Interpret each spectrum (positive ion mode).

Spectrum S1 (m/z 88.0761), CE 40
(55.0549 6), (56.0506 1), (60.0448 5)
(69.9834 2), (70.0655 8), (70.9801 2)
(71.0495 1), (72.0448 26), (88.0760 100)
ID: Composition C4H10NO+; not identified further. Estimated probability 0.92. RT 2.5 min.
Candidates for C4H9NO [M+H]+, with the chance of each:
- Isobutyramide, CC(C)C(N)=O: 0.34
- Dimethylacetamide, CC(=O)N(C)C: 0.17
- Butyramide, CCCC(N)=O: 0.13
- 2-amino-2-methylcyclopropan-1-ol, CC1(N)CC1O: 0.04
- butanal oxime, CCCC=NO: 0.04
- other: 0.28
Peak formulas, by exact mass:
- 60.0448 C2H6NO+ (loss of C2H4)
- 70.0655 C4H8N+ (loss of H2O)
- 71.0495 C4H7O+ (loss of NH3)
- 72.0448 C3H6NO+ (loss of CH4)
- 88.0760 C4H10NO+ precursor

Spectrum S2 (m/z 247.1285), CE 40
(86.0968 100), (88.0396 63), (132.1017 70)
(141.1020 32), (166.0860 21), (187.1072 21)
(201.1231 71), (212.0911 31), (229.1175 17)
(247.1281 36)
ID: Likely formula C10H18N2O5 ([M+H]+, ion C10H19N2O5+). Estimated probability 0.91. RT 2.5 min.
Candidates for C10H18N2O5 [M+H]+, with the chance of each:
- beta-Aspartylleucine, CC(C)CC(NC(=O)CC(N)C(=O)O)C(=O)O: 0.43
- Asp-Ile, CCC(C)C(NC(=O)C(N)CC(=O)O)C(=O)O: 0.03
- other: 0.54
Peak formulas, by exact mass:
- 86.0968 C5H12N+
- 88.0396 C3H6NO2+
- 132.1017 C6H14NO2+
- 141.1020 C7H13N2O+
- 166.0860 C9H12NO2+ (loss of CH7NO3)
- 187.1072 C8H15N2O3+ (loss of C2H4O2)
- 201.1231 C9H17N2O3+ (loss of CH2O2)
- 212.0911 C10H14NO4+ (loss of H2O + NH3)
- 247.1281 C10H19N2O5+ precursor

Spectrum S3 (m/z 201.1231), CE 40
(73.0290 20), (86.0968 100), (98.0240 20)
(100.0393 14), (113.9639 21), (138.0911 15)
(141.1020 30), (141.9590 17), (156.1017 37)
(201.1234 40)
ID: Tentative composition C9H17N2O3+. Possibly formed in the source. Estimated probability 0.78. RT 2.5 min.
Peak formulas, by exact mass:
- 73.0290 C3H5O2+
- 86.0968 C5H12N+
- 98.0240 C4H4NO2+
- 100.0393 C4H6NO2+
- 138.0911 C8H12NO+ (loss of CH5NO2)
- 141.1020 C7H13N2O+ (loss of C2H4O2)
- 156.1017 C8H14NO2+ (loss of CH3NO)
- 201.1234 C9H17N2O3+ precursor

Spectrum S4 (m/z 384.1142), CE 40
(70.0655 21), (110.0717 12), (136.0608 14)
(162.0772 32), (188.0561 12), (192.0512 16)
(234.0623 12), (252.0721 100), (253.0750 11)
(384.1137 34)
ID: C14H17N5O8, [M+H]+: S-N6-succinyladenosine or an isomer (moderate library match). O=C(O)CC(Nc1ncnc2c1ncn2C1OC(CO)C(O)C1O)C(=O)O. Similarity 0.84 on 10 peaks. RT 2.5 min.
Peak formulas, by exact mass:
- 136.0608 C4H10NO4+
- 234.0623 C9H8N5O3+
- 384.1137 C14H18N5O8+ precursor

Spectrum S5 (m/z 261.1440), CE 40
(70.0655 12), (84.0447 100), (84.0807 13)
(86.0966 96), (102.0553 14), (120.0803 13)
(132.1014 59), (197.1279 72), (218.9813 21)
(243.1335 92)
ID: Likely formula C11H20N2O5 ([M+H]+, ion C11H21N2O5+). Likely class: Carboxylic acids and derivatives. Estimated probability 0.97. RT 2.5 min.
Candidates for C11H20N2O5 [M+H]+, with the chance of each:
- glutamylisoleucine, CCC(C)C(NC(=O)C(N)CCC(=O)O)C(=O)O: 0.43
- Glu-Leu, CC(C)CC(NC(=O)C(N)CCC(=O)O)C(=O)O: 0.03
- gamma-Glu-Ile, CCC(C)C(NC(=O)CCC(N)C(=O)O)C(=O)O: 0.03
- other: 0.51
Peak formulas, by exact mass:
- 70.0655 C4H8N+
- 84.0447 C4H6NO+
- 84.0807 C5H10N+
- 86.0966 C5H12N+
- 102.0553 C4H8NO2+
- 120.0803 C8H10N+
- 132.1014 C6H14NO2+
- 197.1279 C10H17N2O2+ (loss of CH2O2 + H2O)
- 243.1335 C11H19N2O4+ (loss of H2O)

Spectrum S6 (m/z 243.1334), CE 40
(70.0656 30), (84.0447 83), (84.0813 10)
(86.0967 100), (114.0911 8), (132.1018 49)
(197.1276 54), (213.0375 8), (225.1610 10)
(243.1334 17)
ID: Composition C11H19N2O4+; not identified further. Likely class: Carboxylic acids and derivatives. Estimated probability 1.00. RT 2.5 min.
Peak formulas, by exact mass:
- 70.0656 C4H8N+
- 84.0447 C4H6NO+
- 84.0813 C5H10N+
- 86.0967 C5H12N+
- 114.0911 C6H12NO+
- 132.1018 C6H14NO2+
- 243.1334 C11H19N2O4+ precursor

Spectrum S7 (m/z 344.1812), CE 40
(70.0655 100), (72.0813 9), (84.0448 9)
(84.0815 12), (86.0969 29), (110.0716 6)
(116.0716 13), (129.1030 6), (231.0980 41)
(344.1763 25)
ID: Likely formula C15H25N3O6 ([M+H]+, ion C15H26N3O6+). Likely class: Polypeptides. Estimated probability 0.98. RT 2.6 min.
Candidates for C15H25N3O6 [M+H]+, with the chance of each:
- Ile-Asp-Pro, CCC(C)C(N)C(=O)NC(CC(=O)O)C(=O)N1CCCC1C(=O)O: 0.49
- Leu-Asp-Pro, CC(C)CC(N)C(=O)NC(CC(=O)O)C(=O)N1CCCC1C(=O)O: 0.11
- other: 0.40
Peak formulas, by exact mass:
- 70.0655 C4H8N+
- 72.0813 C4H10N+
- 84.0448 C4H6NO+
- 84.0815 C5H10N+
- 86.0969 C5H12N+
- 110.0716 C5H8N3+
- 116.0716 C5H10NO2+
- 129.1030 C6H13N2O+
- 231.0980 C9H15N2O5+

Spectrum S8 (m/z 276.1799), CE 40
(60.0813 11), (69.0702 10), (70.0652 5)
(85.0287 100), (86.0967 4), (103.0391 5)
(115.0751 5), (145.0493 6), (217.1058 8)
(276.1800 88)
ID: Lipid: CAR 6:0;O (C13H25NO5, [M+H]+). RT 2.6 min.
Peak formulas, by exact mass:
- 60.0813 C3H10N+
- 69.0702 C5H9+
- 70.0652 C4H8N+
- 85.0287 C4H5O2+
- 86.0967 C5H12N+
- 103.0391 C4H7O3+
- 115.0751 C6H11O2+
- 145.0493 C6H9O4+
- 276.1800 C13H26NO5+ precursor

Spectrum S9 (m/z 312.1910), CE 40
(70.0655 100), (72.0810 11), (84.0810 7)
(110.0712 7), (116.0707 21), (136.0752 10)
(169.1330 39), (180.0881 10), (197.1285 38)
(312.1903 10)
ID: Likely formula C15H25N3O4 ([M+H]+, ion C15H26N3O4+). Estimated probability 0.99. RT 2.6 min.
Candidates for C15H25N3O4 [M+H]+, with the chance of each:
- Pro-Val-Pro, CC(C)C(NC(=O)C1CCCN1)C(=O)N1CCCC1C(=O)O: 0.30
- Val-pro-pro, CC(C)C(N)C(=O)N1CCCC1C(=O)N1CCCC1C(=O)O: 0.12
- other: 0.58
Peak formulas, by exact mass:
- 70.0655 C4H8N+
- 72.0810 C4H10N+
- 84.0810 C5H10N+
- 110.0712 C5H8N3+
- 116.0707 C5H10NO2+
- 136.0752 C8H10NO+
- 169.1330 C9H17N2O+
- 197.1285 C10H17N2O2+
- 312.1903 C15H26N3O4+ precursor

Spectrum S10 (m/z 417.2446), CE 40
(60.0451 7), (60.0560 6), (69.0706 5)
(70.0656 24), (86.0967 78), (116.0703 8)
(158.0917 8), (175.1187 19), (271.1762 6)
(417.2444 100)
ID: Likely formula C17H32N6O6 ([M+H]+, ion C17H33N6O6+). Estimated probability 1.00. RT 2.6 min.
Peak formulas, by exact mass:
- 60.0451 C2H6NO+
- 69.0706 C5H9+
- 70.0656 C4H8N+
- 86.0967 C5H12N+
- 116.0703 C5H10NO2+
- 158.0917 C6H12N3O2+
- 175.1187 C6H15N4O2+
- 271.1762 C12H23N4O3+
- 417.2444 C17H33N6O6+ precursor

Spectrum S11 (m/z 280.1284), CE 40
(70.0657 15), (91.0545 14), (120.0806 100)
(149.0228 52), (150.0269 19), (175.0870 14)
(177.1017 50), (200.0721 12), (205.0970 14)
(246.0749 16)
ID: Likely formula C13H17N3O4 ([M+H]+, ion C13H18N3O4+). Likely class: Carboxylic acids and derivatives. Estimated probability 0.94. RT 2.6 min.
Candidates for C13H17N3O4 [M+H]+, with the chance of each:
- Gly-Phe-Gly, NCC(=O)NC(Cc1ccccc1)C(=O)NCC(=O)O: 0.16
- Gly-Gly-Phe, NCC(=O)NCC(=O)NC(Cc1ccccc1)C(=O)O: 0.07
- Phe-Gly-Gly, NC(Cc1ccccc1)C(=O)NCC(=O)NCC(=O)O: 0.06
- other: 0.71
Peak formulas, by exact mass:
- 70.0657 C4H8N+
- 91.0545 C7H7+
- 120.0806 C8H10N+
- 149.0228 C8H5O3+
- 175.0870 C10H11N2O+
- 177.1017 C10H13N2O+
- 205.0970 C11H13N2O2+ (loss of C2H5NO2)

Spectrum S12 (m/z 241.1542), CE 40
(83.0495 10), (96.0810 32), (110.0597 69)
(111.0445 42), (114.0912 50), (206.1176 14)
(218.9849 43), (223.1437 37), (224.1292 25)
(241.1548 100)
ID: Composition C12H21N2O3+; not identified further. Estimated probability 1.00. RT 2.6 min.
Peak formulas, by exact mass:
- 83.0495 C5H7O+
- 96.0810 C6H10N+
- 110.0597 C6H8NO+
- 111.0445 C6H7O2+
- 114.0912 C6H12NO+
- 206.1176 C12H16NO2+ (loss of H2O + NH3)
- 223.1437 C12H19N2O2+ (loss of H2O)
- 224.1292 C12H18NO3+ (loss of NH3)
- 241.1548 C12H21N2O3+ precursor

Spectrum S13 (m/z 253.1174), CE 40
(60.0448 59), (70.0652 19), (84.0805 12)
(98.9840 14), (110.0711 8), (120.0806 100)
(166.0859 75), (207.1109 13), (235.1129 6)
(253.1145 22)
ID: [M+H]+ of C12H16N2O4. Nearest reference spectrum Ser-phe, NC(CO)C(=O)NC(Cc1ccccc1)C(=O)O; the fit is partial, so an isomer is as likely. RT 2.6 min.
Peak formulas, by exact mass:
- 60.0448 C2H6NO+
- 70.0652 C4H8N+
- 84.0805 C5H10N+
- 120.0806 C8H10N+
- 166.0859 C9H12NO2+ (loss of C3H5NO2)

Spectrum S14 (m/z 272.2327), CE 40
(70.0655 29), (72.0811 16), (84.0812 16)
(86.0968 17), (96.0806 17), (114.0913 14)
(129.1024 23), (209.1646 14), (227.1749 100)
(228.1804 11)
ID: C14H30N3O2+ fits the precursor and fragments; [M+H]+ of C14H29N3O2. Structure not assigned. RT 2.6 min.
Peak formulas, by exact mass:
- 70.0655 C4H8N+
- 72.0811 C4H10N+
- 84.0812 C5H10N+
- 86.0968 C5H12N+
- 96.0806 C6H10N+
- 114.0913 C6H12NO+
- 129.1024 C6H13N2O+
- 209.1646 C12H21N2O+ (loss of C2H9NO)
- 227.1749 C12H23N2O2+ (loss of C2H7N)

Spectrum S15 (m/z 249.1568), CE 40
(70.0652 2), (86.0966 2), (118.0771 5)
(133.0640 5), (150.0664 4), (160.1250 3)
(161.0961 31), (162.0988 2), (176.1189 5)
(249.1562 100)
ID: Composition C12H22N2NaO2+; not identified further. This ion alone may not settle the call. Estimated probability 0.97. RT 2.7 min.
Peak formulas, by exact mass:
- 70.0652 C4H8N+
- 86.0966 C5H12N+
- 118.0771 C9H10+•
- 133.0640 C9H9O+
- 161.0961 C11H13O+ (loss of CH9N2NaO)
- 176.1189 C12H16O+•
- 249.1562 C12H22N2NaO2+ precursor

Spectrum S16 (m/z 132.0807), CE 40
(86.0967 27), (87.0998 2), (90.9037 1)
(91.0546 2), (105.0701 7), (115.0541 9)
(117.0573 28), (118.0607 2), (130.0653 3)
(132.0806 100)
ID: Composition C9H10N+; not identified further. Estimated probability 1.00. RT 2.7 min.
Peak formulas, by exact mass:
- 91.0546 C7H7+ (loss of C2H3N)
- 105.0701 C8H9+ (loss of HCN)
- 115.0541 C9H7+ (loss of NH3)
- 117.0573 C8H7N+•
- 132.0806 C9H10N+ precursor

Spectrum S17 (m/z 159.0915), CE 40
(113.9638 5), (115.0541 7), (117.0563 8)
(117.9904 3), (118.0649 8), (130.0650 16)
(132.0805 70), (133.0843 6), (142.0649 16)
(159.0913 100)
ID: Composition C10H11N2+; not identified further. Estimated probability 0.99. RT 2.7 min.
Candidates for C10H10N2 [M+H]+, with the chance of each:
- 2-(1H-indol-3-yl)ethanimine, N=CCc1c[nH]c2ccccc12: 0.18
- 1,2,3,4-tetrahydropyrrolo[2,3-b]indole, c1ccc2c3c([nH]c2c1)NCC3: 0.10
- 3-(aziridin-2-yl)-1H-indole, c1ccc2c(C3CN3)c[nH]c2c1: 0.06
- other: 0.66
Peak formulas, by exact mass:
- 115.0541 C9H7+ (loss of CH4N2)
- 118.0649 C8H8N+ (loss of C2H3N)
- 130.0650 C9H8N+ (loss of CH3N)
- 132.0805 C9H10N+ (loss of HCN)
- 142.0649 C10H8N+ (loss of NH3)
- 159.0913 C10H11N2+ precursor

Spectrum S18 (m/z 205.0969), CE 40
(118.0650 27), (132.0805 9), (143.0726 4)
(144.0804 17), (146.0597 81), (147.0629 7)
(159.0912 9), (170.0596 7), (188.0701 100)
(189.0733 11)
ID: [M+H]+, C11H12N2O2, NC(Cc1c[nH]c2ccccc12)C(=O)O, Tryptophan [level 2] The spectrum does not separate it from O=C(O)CNCc1c[nH]c2ccccc12. RT 2.7 min.
Peak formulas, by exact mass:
- 118.0650 C8H8N+ (loss of C3H5NO2)
- 132.0805 C9H10N+ (loss of C2H3NO2)
- 144.0804 C10H10N+ (loss of CH3NO2)
- 146.0597 C9H8NO+ (loss of C2H5NO)
- 159.0912 C10H11N2+ (loss of CH2O2)
- 170.0596 C11H8NO+ (loss of H2O + NH3)
- 188.0701 C11H10NO2+ (loss of NH3)

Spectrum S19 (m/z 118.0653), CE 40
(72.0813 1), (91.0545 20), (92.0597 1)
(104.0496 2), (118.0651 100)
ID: Composition C8H8N+; not identified further. Estimated probability 0.98. RT 2.7 min.
Peak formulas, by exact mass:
- 91.0545 C7H7+ (loss of HCN)
- 104.0496 C7H6N+ (loss of CH2)
- 118.0651 C8H8N+ precursor

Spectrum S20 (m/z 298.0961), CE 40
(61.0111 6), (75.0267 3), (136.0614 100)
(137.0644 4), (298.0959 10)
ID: Putatively 5'-methylthioadenosine (C11H15N5O3S, [M+H]+): O1C(CSC)C(O)C(O)C1n1cnc2c(N)ncnc21. (5-deoxyribonucleosides). RT 2.7 min.
Peak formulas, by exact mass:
- 61.0111 C2H5S+
- 75.0267 C3H7S+
- 136.0614 C5H6N5+ protonated adenine
- 298.0959 C11H16N5O3S+ precursor

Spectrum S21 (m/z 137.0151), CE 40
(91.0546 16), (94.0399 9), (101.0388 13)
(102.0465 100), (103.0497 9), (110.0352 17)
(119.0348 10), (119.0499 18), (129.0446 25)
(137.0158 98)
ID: Composition C8H6Cl+; not identified further. Possibly formed in the source. Estimated probability 0.94. RT 2.7 min.
Peak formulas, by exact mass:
- 101.0388 C8H5+ (loss of HCl)
- 102.0465 C8H6+•
- 137.0158 C8H6Cl+ precursor

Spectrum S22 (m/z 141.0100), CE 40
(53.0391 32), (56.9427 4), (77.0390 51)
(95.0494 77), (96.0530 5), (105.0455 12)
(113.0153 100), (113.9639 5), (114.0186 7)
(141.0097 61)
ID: Likely formula C7H5ClO ([M+H]+, ion C7H6ClO+). Likely class: Benzene and substituted derivatives. Estimated probability 0.96. RT 2.7 min.
Candidates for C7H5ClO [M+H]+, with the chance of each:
- 4-Chlorobenzaldehyde, O=Cc1ccc(Cl)cc1: 0.22
- 2-Chlorobenzaldehyde, O=Cc1ccccc1Cl: 0.15
- 3-chlorobenzaldehyde, O=Cc1cccc(Cl)c1: 0.14
- other: 0.49
Peak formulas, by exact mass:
- 53.0391 C4H5+ (loss of C3HClO)
- 77.0390 C6H5+ (loss of CHClO)
- 113.0153 C6H6Cl+ (loss of CO)
- 141.0097 C7H6ClO+ precursor

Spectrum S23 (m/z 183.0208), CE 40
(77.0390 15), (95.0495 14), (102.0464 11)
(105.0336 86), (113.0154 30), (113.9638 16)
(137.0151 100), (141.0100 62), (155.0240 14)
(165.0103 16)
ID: Composition C9H8ClO2+; not identified further. Estimated probability 0.93. RT 2.7 min.
Peak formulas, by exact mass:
- 77.0390 C6H5+
- 95.0495 C6H7O+ (loss of C3HClO)
- 102.0464 C8H6+•
- 105.0336 C7H5O+ (loss of C2H3ClO)
- 113.0154 C6H6Cl+ (loss of C3H2O2)
- 137.0151 C8H6Cl+ (loss of CH2O2)
- 141.0100 C7H6ClO+ (loss of C2H2O)
- 165.0103 C9H6ClO+ (loss of H2O)

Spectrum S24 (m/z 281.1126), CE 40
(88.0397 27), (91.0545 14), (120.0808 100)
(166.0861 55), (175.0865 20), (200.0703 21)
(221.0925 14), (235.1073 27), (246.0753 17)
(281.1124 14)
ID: Neutral formula C13H16N2O5 ([M+H]+); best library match Asp-Phe, SMILES NC(CC(=O)O)C(=O)NC(Cc1ccccc1)C(=O)O. (Carboxylic acids and derivatives). RT 2.8 min.
Peak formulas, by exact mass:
- 88.0397 C3H6NO2+
- 91.0545 C7H7+ benzyl/tropylium
- 120.0808 C8H10N+ phenylalanine immonium
- 166.0861 C9H12NO2+ (piece *NC(Cc1ccccc1)C(=O)O)
- 175.0865 C10H11N2O+
- 200.0703 C12H10NO2+ (loss of CH7NO3)
- 221.0925 C11H13N2O3+ (piece *C(N)C(=O)NC(Cc1ccccc1)C(=O)O)
- 235.1073 C12H15N2O3+ (loss of CH2O2)
- 281.1124 C13H17N2O5+ precursor

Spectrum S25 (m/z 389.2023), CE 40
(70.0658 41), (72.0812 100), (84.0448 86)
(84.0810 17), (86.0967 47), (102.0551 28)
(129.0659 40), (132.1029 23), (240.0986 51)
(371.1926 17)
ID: Likely formula C16H28N4O7 ([M+H]+, ion C16H29N4O7+). Estimated probability 0.95. RT 2.8 min.
Candidates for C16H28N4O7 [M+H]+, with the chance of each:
- Gln-Glu-Ile, CCC(C)C(NC(=O)C(CCC(=O)O)NC(=O)C(N)CCC(N)=O)C(=O)O: 0.06
- Glu-Gln-Ile, CCC(C)C(NC(=O)C(CCC(N)=O)NC(=O)C(N)CCC(=O)O)C(=O)O: 0.04
- other: 0.90
Peak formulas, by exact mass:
- 70.0658 C4H8N+
- 72.0812 C4H10N+
- 84.0448 C4H6NO+
- 84.0810 C5H10N+
- 86.0967 C5H12N+
- 102.0551 C4H8NO2+
- 129.0659 C5H9N2O2+
- 132.1029 C6H14NO2+
- 240.0986 C10H14N3O4+
- 371.1926 C16H27N4O6+ (loss of H2O)

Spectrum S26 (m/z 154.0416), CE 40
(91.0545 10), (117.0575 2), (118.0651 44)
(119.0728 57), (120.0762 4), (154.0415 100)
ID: Composition C8H9ClN+; not identified further. Possibly formed in the source. Estimated probability 0.99. RT 2.8 min.
Peak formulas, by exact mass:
- 91.0545 C7H7+ (loss of CH2ClN)
- 118.0651 C8H8N+ (loss of HCl)
- 119.0728 C8H9N+•
- 154.0415 C8H9ClN+ precursor

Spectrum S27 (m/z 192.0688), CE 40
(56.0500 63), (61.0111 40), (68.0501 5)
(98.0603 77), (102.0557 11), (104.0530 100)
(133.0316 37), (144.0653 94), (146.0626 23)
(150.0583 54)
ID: Putatively N-acetyl-dl-methionine (C7H13NO3S, [M+H]+): CSCCC(N=C(C)O)C(=O)O The spectrum does not separate it from CCCC(=O)NC(CS)C(=O)O. (Organic acids and derivatives > Carboxylic acids and derivatives). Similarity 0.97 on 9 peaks. RT 2.8 min.
Peak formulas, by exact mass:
- 56.0500 C3H6N+
- 61.0111 C2H5S+
- 98.0603 C5H8NO+ (loss of C2H6O2S)
- 102.0557 C4H8NO2+ (loss of C3H6OS)
- 104.0530 C4H10NS+ (loss of C3H4O3)
- 133.0316 C5H9O2S+ (loss of C2H5NO)
- 144.0653 C6H10NO3+ (loss of CH4S)
- 146.0626 C6H12NOS+ (loss of CH2O2)
- 150.0583 C5H12NO2S+ (loss of C2H2O)

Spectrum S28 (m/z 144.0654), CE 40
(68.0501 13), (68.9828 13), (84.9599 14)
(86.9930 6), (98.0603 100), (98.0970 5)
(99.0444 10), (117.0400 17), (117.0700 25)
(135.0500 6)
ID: Composition C6H10NO3+; not identified further. Possibly formed in the source. Estimated probability 0.94. RT 2.8 min.
Peak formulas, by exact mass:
- 68.0501 C4H6N+ (loss of C2H4O3)
- 98.0603 C5H8NO+ (loss of CH2O2)
- 99.0444 C5H7O2+ (loss of CH3NO)

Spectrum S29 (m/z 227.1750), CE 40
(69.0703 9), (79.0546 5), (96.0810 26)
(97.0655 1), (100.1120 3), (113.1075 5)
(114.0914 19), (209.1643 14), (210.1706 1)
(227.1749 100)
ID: Composition C12H23N2O2+; not identified further. Estimated probability 0.99. RT 2.8 min.
Peak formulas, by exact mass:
- 69.0703 C5H9+
- 79.0546 C6H7+
- 96.0810 C6H10N+
- 97.0655 C6H9O+
- 100.1120 C6H14N+
- 113.1075 C6H13N2+
- 114.0914 C6H12NO+
- 209.1643 C12H21N2O+ (loss of H2O)
- 227.1749 C12H23N2O2+ precursor

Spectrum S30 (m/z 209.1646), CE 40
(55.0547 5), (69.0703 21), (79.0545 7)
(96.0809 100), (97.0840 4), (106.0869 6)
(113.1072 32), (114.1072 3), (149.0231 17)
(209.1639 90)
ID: Composition C12H21N2O+; not identified further. Estimated probability 0.99. RT 2.8 min.
Candidates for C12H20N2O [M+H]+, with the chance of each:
- 1-(3,4,5,6-tetrahydro-2H-azepin-7-yl)azepan-2-one, O=C1CCCCCN1C1=NCCCCC1: 0.12
- other: 0.88
Peak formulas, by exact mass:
- 55.0547 C4H7+
- 69.0703 C5H9+
- 79.0545 C6H7+
- 96.0809 C6H10N+
- 113.1072 C6H13N2+ (loss of C6H8O)
- 209.1639 C12H21N2O+ precursor

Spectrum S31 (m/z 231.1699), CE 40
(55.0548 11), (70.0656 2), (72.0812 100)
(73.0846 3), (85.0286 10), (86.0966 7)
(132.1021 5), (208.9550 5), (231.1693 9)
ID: Level 2: ValylIsoleucine | C11H22N2O3 | [M+H]+ | NC(C(=O)NC(C(=O)O)C(C)CC)C(C)C Stereochemistry is not determined. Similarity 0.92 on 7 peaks. RT 2.9 min.
Peak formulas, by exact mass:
- 55.0548 C4H7+
- 70.0656 C4H8N+
- 72.0812 C4H10N+
- 86.0966 C5H12N+
- 132.1021 C6H14NO2+ (loss of C5H9NO)
- 231.1693 C11H23N2O3+ precursor

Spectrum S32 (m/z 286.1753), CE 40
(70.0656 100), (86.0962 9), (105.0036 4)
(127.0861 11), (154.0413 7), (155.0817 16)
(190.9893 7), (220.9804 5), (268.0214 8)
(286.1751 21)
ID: Likely formula C13H23N3O4 ([M+H]+, ion C13H24N3O4+). Estimated probability 0.95. RT 3.0 min.
Candidates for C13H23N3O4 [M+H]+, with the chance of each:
- Gly-Pro-Ile, CCC(C)C(NC(=O)C1CCCN1C(=O)CN)C(=O)O: 0.15
- Gly-Pro-Leu, CC(C)CC(NC(=O)C1CCCN1C(=O)CN)C(=O)O: 0.10
- other: 0.75
Peak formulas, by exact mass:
- 70.0656 C4H8N+
- 86.0962 C5H12N+
- 127.0861 C6H11N2O+
- 155.0817 C7H11N2O2+
- 286.1751 C13H24N3O4+ precursor

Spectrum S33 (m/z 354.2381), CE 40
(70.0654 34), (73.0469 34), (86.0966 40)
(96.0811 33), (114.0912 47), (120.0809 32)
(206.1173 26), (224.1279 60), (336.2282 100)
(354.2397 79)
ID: Tentative composition C18H32N3O4+. Estimated probability 0.54. RT 3.2 min.
Peak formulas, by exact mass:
- 70.0654 C4H8N+
- 86.0966 C5H12N+
- 96.0811 C6H10N+
- 114.0912 C6H12NO+
- 120.0809 C8H10N+
- 206.1173 C12H16NO2+
- 224.1279 C12H18NO3+
- 336.2282 C18H30N3O3+ (loss of H2O)
- 354.2397 C18H32N3O4+ precursor

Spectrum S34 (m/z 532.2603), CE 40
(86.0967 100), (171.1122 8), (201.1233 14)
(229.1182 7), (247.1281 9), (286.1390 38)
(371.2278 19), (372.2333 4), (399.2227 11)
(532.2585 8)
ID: Likely formula C22H37N5O10 ([M+H]+, ion C22H38N5O10+). Estimated probability 0.99. RT 3.3 min.
Peak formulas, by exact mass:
- 86.0967 C5H12N+
- 171.1122 C8H15N2O2+
- 201.1233 C9H17N2O3+
- 229.1182 C10H17N2O4+
- 286.1390 C12H20N3O5+
- 532.2585 C22H38N5O10+ precursor

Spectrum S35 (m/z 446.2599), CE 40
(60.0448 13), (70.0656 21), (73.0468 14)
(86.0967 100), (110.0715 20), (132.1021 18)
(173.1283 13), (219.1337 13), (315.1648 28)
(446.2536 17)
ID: Likely formula C19H35N5O7 ([M+H]+, ion C19H36N5O7+). Likely class: Polypeptides. Estimated probability 0.97. RT 3.3 min.
Peak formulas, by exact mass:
- 60.0448 C2H6NO+
- 70.0656 C4H8N+
- 86.0967 C5H12N+
- 110.0715 C5H8N3+
- 132.1021 C6H14NO2+
- 173.1283 C8H17N2O2+
- 219.1337 C9H19N2O4+

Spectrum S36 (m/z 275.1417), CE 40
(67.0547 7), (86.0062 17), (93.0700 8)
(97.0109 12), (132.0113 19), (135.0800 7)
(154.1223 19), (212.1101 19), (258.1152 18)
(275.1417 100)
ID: Likely formula C12H22N2O3S ([M+H]+, ion C12H23N2O3S+). Likely class: Carboxylic acids and derivatives. Estimated probability 0.80. RT 3.3 min.
Candidates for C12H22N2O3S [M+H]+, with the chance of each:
- NC(=O)CCCCCCCC1NC(C(=O)O)CS1 (in silico): 0.13
- other: 0.87
Peak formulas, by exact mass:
- 67.0547 C5H7+
- 86.0062 C3H4NS+
- 93.0700 C7H9+
- 97.0109 C5H5S+
- 132.0113 C4H6NO2S+
- 135.0800 C9H11O+
- 154.1223 C9H16NO+
- 212.1101 C11H18NOS+ (loss of CH5NO2)
- 258.1152 C12H20NO3S+ (loss of NH3)
- 275.1417 C12H23N2O3S+ precursor

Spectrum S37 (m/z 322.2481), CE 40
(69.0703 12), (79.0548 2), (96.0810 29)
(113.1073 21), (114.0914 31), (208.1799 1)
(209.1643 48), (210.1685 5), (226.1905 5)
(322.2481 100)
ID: Tentative composition C18H32N3O2+. Estimated probability 0.83. RT 3.5 min.
Peak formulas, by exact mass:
- 69.0703 C5H9+
- 79.0548 C6H7+
- 96.0810 C6H10N+
- 113.1073 C6H13N2+
- 114.0914 C6H12NO+
- 209.1643 C12H21N2O+
- 322.2481 C18H32N3O2+ precursor

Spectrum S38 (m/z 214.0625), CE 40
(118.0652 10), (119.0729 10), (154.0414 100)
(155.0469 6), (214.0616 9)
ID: Likely formula C10H12ClNO2 ([M+H]+, ion C10H13ClNO2+). Estimated probability 1.00. RT 3.6 min.
Peak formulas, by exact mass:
- 118.0652 C8H8N+ (loss of C2H5ClO2)
- 119.0729 C8H9N+•
- 154.0414 C8H9ClN+ (loss of C2H4O2)
- 214.0616 C10H13ClNO2+ precursor

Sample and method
Organism or sample type: Homo sapiens
MS platform: Thermo Q Exactive HF-X Orbitrap
Strain: SNU-668 Erastin-resistant
Method: positive ion mode
Material: gastric cancer cells
Genotype: ESRP1 knockdown (shRNA)
Sample: treatment: Knockout; sample source: siESRP1_1
Title: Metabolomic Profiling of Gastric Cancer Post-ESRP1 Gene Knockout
